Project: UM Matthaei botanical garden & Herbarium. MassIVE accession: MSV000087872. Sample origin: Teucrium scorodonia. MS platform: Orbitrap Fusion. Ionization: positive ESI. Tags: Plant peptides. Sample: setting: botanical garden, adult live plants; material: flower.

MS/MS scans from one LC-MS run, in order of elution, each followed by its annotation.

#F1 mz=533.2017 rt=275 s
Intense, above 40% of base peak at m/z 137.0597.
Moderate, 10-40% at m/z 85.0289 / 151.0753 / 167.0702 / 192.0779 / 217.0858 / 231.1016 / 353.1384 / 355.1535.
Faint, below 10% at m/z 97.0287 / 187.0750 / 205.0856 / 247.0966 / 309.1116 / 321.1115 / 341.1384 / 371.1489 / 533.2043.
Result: The ion is C27H33O11+. Estimated probability 0.99.
Fragment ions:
- 85.0289 C4H5O2+
- 97.0287 C5H5O2+
- 137.0597 C8H9O2+
- 151.0753 C9H11O2+
- 167.0702 C9H11O3+
- 187.0750 C12H11O2+
- 192.0779 C11H12O3+•
- 205.0856 C12H13O3+
- 217.0858 C13H13O3+
- 231.1016 C14H15O3+
- 247.0966 C14H15O4+
- 309.1116 C19H17O4+
- 341.1384 C20H21O5+
- 353.1384 C21H21O5+
- 355.1535 C21H23O5+
- 371.1489 C21H23O6+
- 533.2043 C27H33O11+ precursor

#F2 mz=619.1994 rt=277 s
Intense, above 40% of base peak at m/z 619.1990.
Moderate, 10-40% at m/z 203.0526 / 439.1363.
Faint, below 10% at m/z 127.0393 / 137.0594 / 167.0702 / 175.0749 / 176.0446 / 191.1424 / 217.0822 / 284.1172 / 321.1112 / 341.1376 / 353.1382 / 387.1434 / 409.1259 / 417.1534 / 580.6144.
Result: Ion C28H36NaO14+, likely [M+Na]+ of C28H36O14; structure open. Class: Lignan glycosides. Estimated probability 0.98.
Chance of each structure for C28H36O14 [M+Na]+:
- COc1cc(C2OC(OC3OC(CO)C(O)C(O)C3O)C3C(c4cc(OC)c(O)c(OC)c4)OCC23)cc(OC)c1O (in silico) (0.13)
- COc1cc(C(=O)C2COC(c3cc(OC)c(O)c(OC)c3)C2COC2OC(CO)C(O)C(O)C2O)cc(OC)c1O (0.09)
- COc1cc(CC2C(=O)OCC2C(OC2OC(CO)C(O)C(O)C2O)c2cc(OC)c(O)c(OC)c2)cc(OC)c1O (in silico) (0.03)
- something else (0.75)
Fragment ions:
- 127.0393 C6H7O3+
- 137.0594 C8H9O2+
- 167.0702 C9H11O3+
- 175.0749 C11H11O2+
- 191.1424 C13H19O+
- 203.0526 C6H12NaO6+
- 353.1382 C21H21O5+
- 409.1259 C21H22NaO7+
- 439.1363 C22H24NaO8+
- 619.1990 C28H36NaO14+ precursor

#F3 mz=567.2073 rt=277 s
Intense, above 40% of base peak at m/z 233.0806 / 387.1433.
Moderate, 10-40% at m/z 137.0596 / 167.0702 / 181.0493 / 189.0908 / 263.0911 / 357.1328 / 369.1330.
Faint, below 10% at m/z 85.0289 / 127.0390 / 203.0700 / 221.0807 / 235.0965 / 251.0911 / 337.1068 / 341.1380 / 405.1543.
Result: Ion C27H35O13+, likely [M+H]+ of C27H34O13; structure open. Class: Lignan glycosides. Estimated probability 0.99.
Chance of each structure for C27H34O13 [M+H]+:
- Fraxiresinol 1-O-glucoside, COc1cc(C2OCC3(OC4OC(CO)C(O)C(O)C4O)C(c4cc(OC)c(O)c(OC)c4)OCC23)ccc1O (0.19)
- COc1cc(CC2C(=O)OCC2C(O)c2cc(OC)c(OC3OC(CO)C(O)C(O)C3O)c(OC)c2)ccc1O (0.03)
- something else (0.78)
Fragment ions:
- 85.0289 C4H5O2+
- 127.0390 C6H7O3+
- 137.0596 C8H9O2+
- 167.0702 C9H11O3+
- 181.0493 C9H9O4+
- 189.0908 C12H13O2+
- 203.0700 C12H11O3+
- 221.0807 C12H13O4+
- 233.0806 C13H13O4+
- 251.0911 C13H15O5+
- 263.0911 C14H15O5+
- 357.1328 C20H21O6+
- 369.1330 C21H21O6+
- 387.1433 C21H23O7+
- 405.1543 C21H25O8+

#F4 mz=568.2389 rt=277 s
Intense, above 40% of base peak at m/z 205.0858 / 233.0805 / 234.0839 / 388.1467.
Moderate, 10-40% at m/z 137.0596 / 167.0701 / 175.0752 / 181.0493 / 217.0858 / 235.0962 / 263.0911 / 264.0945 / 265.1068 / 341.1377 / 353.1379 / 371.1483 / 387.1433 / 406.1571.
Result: The ion is C27H38NO12+. Class: Lignan glycosides. Estimated probability 1.00.
Fragment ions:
- 137.0596 C8H9O2+
- 167.0701 C9H11O3+
- 175.0752 C11H11O2+
- 181.0493 C9H9O4+
- 205.0858 C12H13O3+
- 217.0858 C13H13O3+
- 233.0805 C13H13O4+
- 235.0962 C13H15O4+
- 263.0911 C14H15O5+
- 264.0945 C21H12+•
- 265.1068 C14H17O5+
- 341.1377 C20H21O5+
- 371.1483 C21H23O6+
- 387.1433 C21H23O7+
- 388.1467 C13H26NO12+

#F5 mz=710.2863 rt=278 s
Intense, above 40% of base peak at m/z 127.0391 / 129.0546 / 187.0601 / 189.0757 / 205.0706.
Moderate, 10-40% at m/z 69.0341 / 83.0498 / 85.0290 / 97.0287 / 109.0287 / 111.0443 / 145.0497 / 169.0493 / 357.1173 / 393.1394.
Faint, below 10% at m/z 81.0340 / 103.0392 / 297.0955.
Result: Ion C30H48NO18+, likely [M+NH4]+ of C30H44O18; structure open. Estimated probability 0.99.
Fragment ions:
- 69.0341 C4H5O+
- 81.0340 C5H5O+
- 83.0498 C5H7O+
- 85.0290 C4H5O2+
- 97.0287 C5H5O2+
- 103.0392 C4H7O3+
- 109.0287 C6H5O2+
- 111.0443 C6H7O2+
- 127.0391 C6H7O3+
- 129.0546 C6H9O3+
- 145.0497 C6H9O4+
- 169.0493 C8H9O4+
- 187.0601 C8H11O5+
- 189.0757 C8H13O5+
- 205.0706 C8H13O6+
- 357.1173 C16H21O9+
- 393.1394 C16H25O11+

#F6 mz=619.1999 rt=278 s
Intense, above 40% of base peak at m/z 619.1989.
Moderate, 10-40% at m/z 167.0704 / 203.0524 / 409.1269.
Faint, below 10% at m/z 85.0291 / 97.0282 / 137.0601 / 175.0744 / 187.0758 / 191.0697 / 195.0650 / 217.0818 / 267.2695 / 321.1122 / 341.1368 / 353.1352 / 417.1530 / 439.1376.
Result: Ion C28H36NaO14+, likely [M+Na]+ of C28H36O14; structure open. Class: Lignan glycosides. Estimated probability 0.93.
Chance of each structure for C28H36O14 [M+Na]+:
- COc1cc(C2OC(OC3OC(CO)C(O)C(O)C3O)C3C(c4cc(OC)c(O)c(OC)c4)OCC23)cc(OC)c1O (in silico) (0.13)
- COc1cc(C(=O)C2COC(c3cc(OC)c(O)c(OC)c3)C2COC2OC(CO)C(O)C(O)C2O)cc(OC)c1O (0.09)
- COc1cc(CC2C(=O)OCC2C(OC2OC(CO)C(O)C(O)C2O)c2cc(OC)c(O)c(OC)c2)cc(OC)c1O (in silico) (0.03)
- something else (0.75)
Fragment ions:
- 85.0291 C4H5O2+
- 97.0282 C5H5O2+
- 137.0601 C8H9O2+
- 167.0704 C9H11O3+
- 187.0758 C12H11O2+
- 191.0697 C11H11O3+
- 195.0650 C10H11O4+
- 203.0524 C6H12NaO6+
- 321.1122 C20H17O4+
- 341.1368 C18H22NaO5+
- 353.1352 C19H22NaO5+
- 409.1269 C21H22NaO7+
- 439.1376 C22H24NaO8+
- 619.1989 C28H36NaO14+ precursor

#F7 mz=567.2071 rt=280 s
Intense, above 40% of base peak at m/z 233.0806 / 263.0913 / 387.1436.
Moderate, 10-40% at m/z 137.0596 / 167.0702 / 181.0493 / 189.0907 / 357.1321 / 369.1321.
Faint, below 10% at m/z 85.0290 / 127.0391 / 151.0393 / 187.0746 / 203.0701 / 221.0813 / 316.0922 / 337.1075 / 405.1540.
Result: The ion is C27H35O13+. Class: Lignan glycosides. Estimated probability 1.00.
Fragment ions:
- 85.0290 C4H5O2+
- 127.0391 C6H7O3+
- 137.0596 C8H9O2+
- 151.0393 C8H7O3+
- 167.0702 C9H11O3+
- 181.0493 C9H9O4+
- 187.0746 C12H11O2+
- 189.0907 C12H13O2+
- 203.0701 C12H11O3+
- 221.0813 C12H13O4+
- 233.0806 C13H13O4+
- 263.0913 C14H15O5+
- 357.1321 C20H21O6+
- 369.1321 C21H21O6+
- 387.1436 C21H23O7+
- 405.1540 C21H25O8+

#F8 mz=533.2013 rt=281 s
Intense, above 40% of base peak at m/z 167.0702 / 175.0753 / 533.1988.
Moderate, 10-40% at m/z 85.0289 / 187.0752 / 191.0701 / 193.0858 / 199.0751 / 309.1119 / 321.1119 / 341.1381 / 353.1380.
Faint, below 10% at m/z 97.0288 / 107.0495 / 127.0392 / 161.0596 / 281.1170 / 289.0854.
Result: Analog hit: Dehydrodiconiferyl alcohol 4-O-beta-D-glucopyranoside | COc1cc(C2Oc3c(OC)cc(C=CCO)cc3C2CO)ccc1OC1OC(CO)C(O)C(O)C1O | [M+H-H2O]+ | delta +30.0106 | +CH2O. (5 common, 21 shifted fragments) That gives C27H33O11+. The formula is firmer than the structure.
Fragment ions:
- 85.0289 C4H5O2+
- 161.0596 C10H9O2+
- 167.0702 C9H11O3+
- 175.0753 C11H11O2+
- 187.0752 C12H11O2+
- 191.0701 C11H11O3+
- 199.0751 C13H11O2+
- 281.1170 C18H17O3+
- 289.0854 C19H13O3+
- 309.1119 C19H17O4+
- 321.1119 C20H17O4+
- 341.1381 C20H21O5+
- 353.1380 C21H21O5+
- 533.1988 C27H33O11+ precursor

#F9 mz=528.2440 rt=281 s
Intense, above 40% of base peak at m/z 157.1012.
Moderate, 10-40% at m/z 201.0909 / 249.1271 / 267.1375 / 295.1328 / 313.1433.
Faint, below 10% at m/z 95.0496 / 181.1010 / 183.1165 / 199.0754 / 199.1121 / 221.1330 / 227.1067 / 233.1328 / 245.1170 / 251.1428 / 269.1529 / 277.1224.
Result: Ion C25H38NO11+, likely [M+NH4]+ of C25H34O11; structure open. Estimated probability 1.00.
Fragment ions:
- 95.0496 C6H7O+
- 157.1012 C12H13+
- 181.1010 C14H13+
- 183.1165 C14H15+
- 199.0754 C13H11O2+
- 199.1121 C14H15O+
- 201.0909 C13H13O2+
- 227.1067 C15H15O2+
- 245.1170 C15H17O3+
- 249.1271 C18H17O+
- 251.1428 C18H19O+
- 267.1375 C18H19O2+
- 269.1529 C18H21O2+
- 277.1224 C19H17O2+

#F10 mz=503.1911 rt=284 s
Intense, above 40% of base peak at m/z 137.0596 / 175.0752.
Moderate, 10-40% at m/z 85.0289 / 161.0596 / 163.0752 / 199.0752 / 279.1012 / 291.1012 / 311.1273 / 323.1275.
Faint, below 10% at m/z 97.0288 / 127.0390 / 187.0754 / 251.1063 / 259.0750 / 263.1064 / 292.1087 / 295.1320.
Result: The ion is C26H31O10+. Estimated probability 1.00.
Fragment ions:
- 85.0289 C4H5O2+
- 97.0288 C5H5O2+
- 127.0390 C6H7O3+
- 137.0596 C8H9O2+
- 161.0596 C10H9O2+
- 163.0752 C10H11O2+
- 175.0752 C11H11O2+
- 187.0754 C12H11O2+
- 199.0752 C13H11O2+
- 251.1063 C17H15O2+
- 259.0750 C18H11O2+
- 263.1064 C18H15O2+
- 279.1012 C18H15O3+
- 291.1012 C19H15O3+
- 311.1273 C19H19O4+
- 323.1275 C20H19O4+

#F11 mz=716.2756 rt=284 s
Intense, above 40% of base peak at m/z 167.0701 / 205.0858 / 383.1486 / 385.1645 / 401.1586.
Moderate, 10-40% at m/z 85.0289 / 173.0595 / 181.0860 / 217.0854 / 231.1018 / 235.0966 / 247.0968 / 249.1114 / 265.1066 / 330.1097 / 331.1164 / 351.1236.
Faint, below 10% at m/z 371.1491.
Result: Ion C32H46NO17+, likely [M+NH4]+ of C32H42O17; structure open. Class: Lignan glycosides. Estimated probability 0.99.
Fragment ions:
- 85.0289 C4H5O2+
- 167.0701 C9H11O3+
- 173.0595 C11H9O2+
- 181.0860 C10H13O3+
- 205.0858 C12H13O3+
- 217.0854 C13H13O3+
- 231.1018 C14H15O3+
- 235.0966 C13H15O4+
- 247.0968 C14H15O4+
- 249.1114 C14H17O4+
- 265.1066 C14H17O5+
- 330.1097 C18H18O6+•
- 331.1164 C18H19O6+
- 351.1236 C21H19O5+
- 371.1491 C21H23O6+
- 383.1486 C22H23O6+
- 385.1645 C22H25O6+
- 401.1586 C22H25O7+

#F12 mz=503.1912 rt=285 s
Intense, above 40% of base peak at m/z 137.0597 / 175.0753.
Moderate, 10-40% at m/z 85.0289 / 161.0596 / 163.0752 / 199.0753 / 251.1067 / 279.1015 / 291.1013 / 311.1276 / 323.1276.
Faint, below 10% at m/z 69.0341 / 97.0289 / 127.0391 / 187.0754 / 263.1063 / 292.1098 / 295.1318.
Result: The ion is C26H31O10+. Estimated probability 1.00.
Fragment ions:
- 85.0289 C4H5O2+
- 97.0289 C5H5O2+
- 127.0391 C6H7O3+
- 137.0597 C8H9O2+
- 161.0596 C10H9O2+
- 163.0752 C10H11O2+
- 175.0753 C11H11O2+
- 187.0754 C12H11O2+
- 199.0753 C13H11O2+
- 251.1067 C17H15O2+
- 263.1063 C18H15O2+
- 279.1015 C18H15O3+
- 291.1013 C19H15O3+
- 295.1318 C19H19O3+
- 311.1276 C19H19O4+
- 323.1276 C20H19O4+

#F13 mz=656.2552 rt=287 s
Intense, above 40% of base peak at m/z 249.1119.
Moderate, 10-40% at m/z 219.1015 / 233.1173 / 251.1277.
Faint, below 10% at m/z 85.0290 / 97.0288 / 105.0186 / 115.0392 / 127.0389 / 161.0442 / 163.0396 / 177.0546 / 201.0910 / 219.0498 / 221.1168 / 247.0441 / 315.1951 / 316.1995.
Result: Ion C30H42NO15+, likely [M+NH4]+ of C30H38O15; structure open. Class: Lignan glycosides. Estimated probability 0.99.
Fragment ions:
- 161.0442 C6H9O5+
- 219.1015 C13H15O3+
- 233.1173 C14H17O3+
- 249.1119 C14H17O4+
- 251.1277 C14H19O4+

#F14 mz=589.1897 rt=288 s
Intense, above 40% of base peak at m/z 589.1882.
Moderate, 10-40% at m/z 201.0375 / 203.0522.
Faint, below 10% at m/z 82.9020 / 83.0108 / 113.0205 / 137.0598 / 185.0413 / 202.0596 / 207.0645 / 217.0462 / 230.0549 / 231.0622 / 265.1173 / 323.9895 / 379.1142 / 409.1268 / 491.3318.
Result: Ion C27H34NaO13+, likely [M+Na]+ of C27H34O13; structure open. Estimated probability 0.91.
Fragment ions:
- 83.0108 C2H4NaO2+
- 113.0205 C3H6NaO3+
- 137.0598 C8H9O2+
- 185.0413 C6H10NaO5+
- 201.0375 C6H10NaO6+
- 202.0596 C10H11NaO3+•
- 203.0522 C6H12NaO6+
- 207.0645 C11H11O4+
- 217.0462 C10H10NaO4+
- 230.0549 C11H11NaO4+•
- 231.0622 C11H12NaO4+
- 379.1142 C20H20NaO6+
- 409.1268 C21H22NaO7+
- 589.1882 C27H34NaO13+ precursor

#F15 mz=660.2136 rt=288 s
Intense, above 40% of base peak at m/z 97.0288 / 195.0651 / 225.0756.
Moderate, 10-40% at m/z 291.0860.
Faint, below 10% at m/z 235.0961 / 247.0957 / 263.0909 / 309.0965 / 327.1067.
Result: Ion C28H38NO17+, likely [M+NH4]+ of C28H34O17; structure open. Class: Tannins. Estimated probability 0.96.
Chance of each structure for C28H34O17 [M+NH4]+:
- COc1cc(C(=O)OCC2(O)COC(OC3C(Oc4ccc(O)c(C(=O)O)c4)OC(CO)C(O)C3O)C2O)cc(OC)c1OC (in silico) (0.14)
- COc1cc(C(=O)O)ccc1OC1OC(CO)C(O)C(O)C1OC1OCC(O)(COC(=O)c2cc(OC)c(O)c(OC)c2)C1O (0.05)
- something else (0.81)
Fragment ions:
- 97.0288 C5H5O2+
- 195.0651 C10H11O4+
- 225.0756 C11H13O5+
- 235.0961 C13H15O4+
- 263.0909 C14H15O5+
- 291.0860 C15H15O6+
- 309.0965 C15H17O7+
- 327.1067 C15H19O8+

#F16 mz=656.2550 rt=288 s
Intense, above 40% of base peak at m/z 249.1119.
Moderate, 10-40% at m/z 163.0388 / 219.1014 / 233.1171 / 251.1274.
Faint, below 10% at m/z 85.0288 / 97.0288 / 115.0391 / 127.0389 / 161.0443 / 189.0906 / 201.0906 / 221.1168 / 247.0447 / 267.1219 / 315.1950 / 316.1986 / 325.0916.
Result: Ion C30H42NO15+, likely [M+NH4]+ of C30H38O15; structure open. Class: Lignan glycosides. Estimated probability 0.99.
Fragment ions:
- 163.0388 C9H7O3+
- 219.1014 C13H15O3+
- 233.1171 C14H17O3+
- 249.1119 C14H17O4+
- 251.1274 C14H19O4+

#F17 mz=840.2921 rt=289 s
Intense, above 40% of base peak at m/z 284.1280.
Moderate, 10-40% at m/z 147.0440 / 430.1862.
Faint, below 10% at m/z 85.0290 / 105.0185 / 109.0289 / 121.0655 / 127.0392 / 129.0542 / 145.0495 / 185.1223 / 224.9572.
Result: The ion is C38H50NO20+. Class: Organooxygen compounds. Estimated probability 0.98.
Fragment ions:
- 85.0290 C4H5O2+
- 127.0392 C6H7O3+
- 147.0440 C9H7O2+
- 284.1280 C17H18NO3+
- 430.1862 C23H28NO7+

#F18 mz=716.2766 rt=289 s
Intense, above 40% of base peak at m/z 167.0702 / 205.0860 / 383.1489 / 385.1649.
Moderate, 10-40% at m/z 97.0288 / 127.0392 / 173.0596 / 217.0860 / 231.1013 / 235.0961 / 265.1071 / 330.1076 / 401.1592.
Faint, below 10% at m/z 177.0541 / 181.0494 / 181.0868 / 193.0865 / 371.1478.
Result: Ion C32H46NO17+, likely [M+NH4]+ of C32H42O17; structure open. Class: Lignan glycosides. Estimated probability 0.99.
Fragment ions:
- 97.0288 C5H5O2+
- 127.0392 C6H7O3+
- 167.0702 C9H11O3+
- 173.0596 C11H9O2+
- 177.0541 C10H9O3+
- 181.0494 C9H9O4+
- 181.0868 C10H13O3+
- 193.0865 C11H13O3+
- 205.0860 C12H13O3+
- 217.0860 C13H13O3+
- 231.1013 C14H15O3+
- 235.0961 C13H15O4+
- 265.1071 C14H17O5+
- 371.1478 C21H23O6+
- 383.1489 C22H23O6+
- 385.1649 C22H25O6+
- 401.1592 C22H25O7+

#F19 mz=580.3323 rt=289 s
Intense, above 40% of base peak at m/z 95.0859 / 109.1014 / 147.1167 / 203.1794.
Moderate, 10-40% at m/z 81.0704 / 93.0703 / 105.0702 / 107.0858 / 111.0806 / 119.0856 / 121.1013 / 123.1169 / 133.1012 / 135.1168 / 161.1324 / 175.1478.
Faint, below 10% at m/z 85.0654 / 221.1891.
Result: Ion C27H50NO12+, likely [M+NH4]+ of C27H46O12; structure open. Class: Prenol lipids. Estimated probability 0.99.
Fragment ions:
- 81.0704 C6H9+
- 85.0654 C5H9O+
- 93.0703 C7H9+
- 95.0859 C7H11+
- 105.0702 C8H9+
- 107.0858 C8H11+
- 109.1014 C8H13+
- 111.0806 C7H11O+
- 119.0856 C9H11+
- 121.1013 C9H13+
- 123.1169 C9H15+
- 133.1012 C10H13+
- 135.1168 C10H15+
- 147.1167 C11H15+
- 161.1324 C12H17+
- 175.1478 C13H19+
- 203.1794 C15H23+
- 221.1891 C15H25O+

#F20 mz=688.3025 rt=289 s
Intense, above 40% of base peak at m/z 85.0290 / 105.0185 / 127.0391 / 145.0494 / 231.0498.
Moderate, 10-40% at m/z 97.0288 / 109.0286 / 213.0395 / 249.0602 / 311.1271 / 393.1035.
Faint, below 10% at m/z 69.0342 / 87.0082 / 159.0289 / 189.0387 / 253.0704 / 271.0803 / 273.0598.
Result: Ion C28H50NO18+, likely [M+NH4]+ of C28H46O18; structure open. Estimated probability 0.96.
Fragment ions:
- 69.0342 C4H5O+
- 85.0290 C4H5O2+
- 87.0082 C3H3O3+
- 97.0288 C5H5O2+
- 105.0185 C3H5O4+
- 109.0286 C6H5O2+
- 127.0391 C6H7O3+
- 145.0494 C6H9O4+
- 159.0289 C6H7O5+
- 189.0387 C7H9O6+
- 213.0395 C9H9O6+
- 231.0498 C9H11O7+
- 249.0602 C9H13O8+
- 253.0704 C12H13O6+
- 271.0803 C12H15O7+
- 273.0598 C11H13O8+
- 311.1271 C19H19O4+
- 393.1035 C15H21O12+

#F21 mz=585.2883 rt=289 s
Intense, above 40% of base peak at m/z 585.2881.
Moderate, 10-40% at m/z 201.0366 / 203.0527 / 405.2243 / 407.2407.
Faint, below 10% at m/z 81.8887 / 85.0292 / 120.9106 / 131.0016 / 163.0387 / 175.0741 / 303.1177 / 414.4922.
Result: Ion C27H46NaO12+, likely [M+Na]+ of C27H46O12; structure open. Class: Prenol lipids. Estimated probability 0.98.
Fragment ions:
- 85.0292 C4H5O2+
- 163.0387 C9H7O3+
- 175.0741 C9H12NaO2+
- 201.0366 C6H10NaO6+
- 203.0527 C6H12NaO6+
- 303.1177 C24H15+
- 405.2243 C21H34NaO6+
- 407.2407 C21H36NaO6+
- 585.2881 C27H46NaO12+ precursor

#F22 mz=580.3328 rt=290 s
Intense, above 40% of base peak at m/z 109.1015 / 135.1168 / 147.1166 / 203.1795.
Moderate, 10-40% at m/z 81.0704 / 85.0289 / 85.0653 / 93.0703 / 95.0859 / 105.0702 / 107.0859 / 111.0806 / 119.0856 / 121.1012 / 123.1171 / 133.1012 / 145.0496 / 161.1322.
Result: Ion C27H50NO12+, likely [M+NH4]+ of C27H46O12; structure open. Class: Prenol lipids. Estimated probability 0.98.
Fragment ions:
- 81.0704 C6H9+
- 85.0289 C4H5O2+
- 85.0653 C5H9O+
- 93.0703 C7H9+
- 95.0859 C7H11+
- 105.0702 C8H9+
- 107.0859 C8H11+
- 109.1015 C8H13+
- 111.0806 C7H11O+
- 119.0856 C9H11+
- 121.1012 C9H13+
- 123.1171 C9H15+
- 133.1012 C10H13+
- 135.1168 C10H15+
- 145.0496 C6H9O4+
- 147.1166 C11H15+
- 161.1322 C12H17+
- 203.1795 C15H23+

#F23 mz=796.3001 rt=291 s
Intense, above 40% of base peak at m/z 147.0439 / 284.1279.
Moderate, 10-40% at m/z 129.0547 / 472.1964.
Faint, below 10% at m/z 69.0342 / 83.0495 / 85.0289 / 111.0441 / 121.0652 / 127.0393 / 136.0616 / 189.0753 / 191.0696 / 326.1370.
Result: Ion C37H50NO18+, likely [M+H]+ of C37H49NO18; structure open. Class: Organooxygen compounds. Estimated probability 0.98.
Fragment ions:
- 69.0342 C4H5O+
- 129.0547 C6H9O3+
- 147.0439 C9H7O2+
- 189.0753 C8H13O5+
- 284.1279 C17H18NO3+
- 472.1964 C25H30NO8+

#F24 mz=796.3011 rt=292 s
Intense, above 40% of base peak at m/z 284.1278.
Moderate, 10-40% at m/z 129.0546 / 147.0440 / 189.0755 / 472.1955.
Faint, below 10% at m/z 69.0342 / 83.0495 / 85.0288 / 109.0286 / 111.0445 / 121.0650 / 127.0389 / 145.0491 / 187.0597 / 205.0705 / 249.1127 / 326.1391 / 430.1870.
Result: Ion C37H50NO18+, likely [M+H]+ of C37H49NO18; structure open. Class: Organooxygen compounds. Estimated probability 0.98.
Fragment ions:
- 69.0342 C4H5O+
- 129.0546 C6H9O3+
- 147.0440 C9H7O2+
- 189.0755 C8H13O5+
- 205.0705 C8H13O6+
- 284.1278 C17H18NO3+
- 472.1955 C25H30NO8+

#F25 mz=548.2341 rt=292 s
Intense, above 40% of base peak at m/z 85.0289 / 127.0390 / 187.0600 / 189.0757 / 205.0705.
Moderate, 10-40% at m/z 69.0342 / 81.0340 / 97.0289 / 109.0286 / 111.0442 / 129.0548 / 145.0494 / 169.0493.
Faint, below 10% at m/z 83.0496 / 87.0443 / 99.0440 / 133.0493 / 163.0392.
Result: Ion C24H38NO13+, likely [M+NH4]+ of C24H34O13; structure open. Estimated probability 0.99.
Fragment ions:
- 69.0342 C4H5O+
- 81.0340 C5H5O+
- 83.0496 C5H7O+
- 85.0289 C4H5O2+
- 97.0289 C5H5O2+
- 99.0440 C5H7O2+
- 109.0286 C6H5O2+
- 111.0442 C6H7O2+
- 127.0390 C6H7O3+
- 129.0548 C6H9O3+
- 133.0493 C5H9O4+
- 145.0494 C6H9O4+
- 163.0392 C9H7O3+
- 169.0493 C8H9O4+
- 187.0600 C8H11O5+
- 189.0757 C8H13O5+
- 205.0705 C8H13O6+

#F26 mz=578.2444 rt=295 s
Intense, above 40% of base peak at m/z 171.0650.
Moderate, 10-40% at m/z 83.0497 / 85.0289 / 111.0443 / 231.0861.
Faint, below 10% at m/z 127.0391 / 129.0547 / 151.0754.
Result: Ion C25H40NO14+, likely [M+NH4]+ of C25H36O14; structure open. Class: Organooxygen compounds. Estimated probability 0.99.
Fragment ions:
- 83.0497 C5H7O+
- 85.0289 C4H5O2+
- 111.0443 C6H7O2+
- 127.0391 C6H7O3+
- 129.0547 C6H9O3+
- 171.0650 C8H11O4+
- 231.0861 C10H15O6+

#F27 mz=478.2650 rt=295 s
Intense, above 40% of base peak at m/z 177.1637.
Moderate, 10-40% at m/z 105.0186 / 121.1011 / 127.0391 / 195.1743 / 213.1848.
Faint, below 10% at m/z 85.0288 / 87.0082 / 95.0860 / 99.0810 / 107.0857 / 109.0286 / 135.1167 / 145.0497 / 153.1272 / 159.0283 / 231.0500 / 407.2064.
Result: Ion C22H40NO10+, likely [M+NH4]+ of C22H36O10; structure open. Estimated probability 0.99.
Fragment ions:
- 85.0288 C4H5O2+
- 95.0860 C7H11+
- 105.0186 C3H5O4+
- 107.0857 C8H11+
- 121.1011 C9H13+
- 127.0391 C6H7O3+
- 135.1167 C10H15+
- 145.0497 C6H9O4+
- 153.1272 C10H17O+
- 177.1637 C13H21+
- 195.1743 C13H23O+
- 213.1848 C13H25O2+
- 231.0500 C9H11O7+

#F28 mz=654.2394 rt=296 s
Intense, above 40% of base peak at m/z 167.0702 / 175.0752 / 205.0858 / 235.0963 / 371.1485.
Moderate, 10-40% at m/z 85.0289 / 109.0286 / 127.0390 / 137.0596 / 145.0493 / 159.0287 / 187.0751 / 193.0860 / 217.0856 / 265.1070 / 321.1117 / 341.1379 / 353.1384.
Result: Ion C30H40NO15+, likely [M+NH4]+ of C30H36O15; structure open. Class: Lignan glycosides. Estimated probability 0.98.
Fragment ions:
- 85.0289 C4H5O2+
- 109.0286 C6H5O2+
- 127.0390 C6H7O3+
- 137.0596 C8H9O2+
- 145.0493 C6H9O4+
- 159.0287 C6H7O5+
- 167.0702 C9H11O3+
- 175.0752 C11H11O2+
- 187.0751 C12H11O2+
- 193.0860 C11H13O3+
- 205.0858 C12H13O3+
- 217.0856 C13H13O3+
- 235.0963 C13H15O4+
- 265.1070 C14H17O5+
- 321.1117 C20H17O4+
- 341.1379 C20H21O5+
- 353.1384 C21H21O5+
- 371.1485 C21H23O6+

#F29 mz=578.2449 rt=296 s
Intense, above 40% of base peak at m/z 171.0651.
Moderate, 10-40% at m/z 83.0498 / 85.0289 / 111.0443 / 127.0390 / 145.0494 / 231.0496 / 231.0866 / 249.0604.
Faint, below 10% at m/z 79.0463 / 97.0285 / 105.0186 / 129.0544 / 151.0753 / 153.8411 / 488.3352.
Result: Ion C25H40NO14+, likely [M+NH4]+ of C25H36O14; structure open. Class: Organooxygen compounds. Estimated probability 0.96.
Fragment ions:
- 83.0498 C5H7O+
- 85.0289 C4H5O2+
- 97.0285 C5H5O2+
- 105.0186 C3H5O4+
- 111.0443 C6H7O2+
- 127.0390 C6H7O3+
- 129.0544 C6H9O3+
- 145.0494 C6H9O4+
- 151.0753 C9H11O2+
- 171.0651 C8H11O4+
- 231.0496 C9H11O7+
- 231.0866 C10H15O6+
- 249.0604 C9H13O8+
